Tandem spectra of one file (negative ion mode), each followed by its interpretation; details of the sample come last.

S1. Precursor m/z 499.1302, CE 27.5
m/z 59.0138: 15 "C2H3O2-" | 71.0138: 19 "C3H3O2-" | 73.0294: 12 "C3H5O2-" | 83.0138: 7 "C4H3O2-" | 85.0296: 9 "C4H5O2-" | 99.0087: 15 "C4H3O3-" | 101.0243: 23 "C4H5O3-" | 112.9881: 37 "C4HO4-" | 113.0241: 7 "C5H5O3-" | 142.9984: 8 "C5H3O5-" | 173.0088: 12 "C6H5O6-" | 173.0451: 16 "C7H9O5-" | 193.0716: 56 "C7H13O6-" | 325.1137: 100 "C12H21O10- (C6H6O6 lost)".
Tentative composition C18H27O16-.

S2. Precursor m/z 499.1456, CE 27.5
m/z 67.0189: 4 "C4H3O-" | 71.0138: 3 | 93.0346: 24 "C6H5O-" | 111.0451: 4 | 119.0502: 24 "C8H7O-" | 137.0244: 4 "C7H5O3-" | 155.0350: 4 | 163.0401: 26 "C9H7O3-" | 173.0455: 100 "C7H9O5-" | 174.0488: 3 | 205.0328: 4 | 249.0226: 6 | 325.0926: 4 | 499.1445: 8 "precursor".
C22H27O13-; most likely C22H28O13 as [M-H]-. No structure assigned. Class: Organooxygen compounds.

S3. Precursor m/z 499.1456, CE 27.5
m/z 67.0189: 8 "C4H3O-" | 71.0136: 4 "C3H3O2-" | 85.0295: 12 "C4H5O2-" | 87.0087: 12 "C3H3O3-" | 93.0346: 64 "C6H5O-" | 111.0451: 9 "C6H7O2-" | 119.0502: 28 "C8H7O-" | 163.0400: 22 "C9H7O3-" | 173.0453: 19 "C7H9O5-" | 191.0560: 70 "C7H11O6-" | 205.0339: 4 | 209.0302: 6 "C6H9O8-" | 337.0921: 12 | 499.1454: 100 "precursor".
C22H27O13-; most likely C22H28O13 as [M-H]-. No structure assigned.

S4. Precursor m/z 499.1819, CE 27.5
m/z 59.0138: 32 "C2H3O2-" | 85.0295: 35 "C4H5O2-" | 125.0244: 40 "C6H5O3-" | 129.0195: 22 "C5H5O4-" | 134.0374: 56 "C8H6O2-•" | 175.0400: 23 "C10H7O3-" | 176.0478: 35 "C10H8O3-•" | 191.0712: 46 "C11H11O3-" | 193.0505: 69 "C10H9O4-" | 205.0351: 69 "C7H9O7-" | 207.0660: 20 "C11H11O4-" | 235.0610: 100 "C12H11O5-" | 481.1736: 35 "C23H29O11- (H2O lost)" | 499.1825: 96 "precursor".
C23H31O12-; most likely C23H32O12 as [M-H]-. No structure assigned.

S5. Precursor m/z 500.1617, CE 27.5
m/z 59.0137: 1 | 84.0454: 1 | 86.0612: 19 "C4H8NO-" | 93.0346: 2 | 112.0404: 38 "C5H6NO2-" | 114.0560: 11 "C5H8NO2-" | 144.0664: 4 | 158.0458: 100 "C6H8NO4-" | 159.0303: 2 | 159.0500: 2 | 173.0454: 5 "C7H9O5-" | 174.0482: 2 | 188.0565: 2 | 355.1247: 3.
Tentative composition C18H30NO15-.
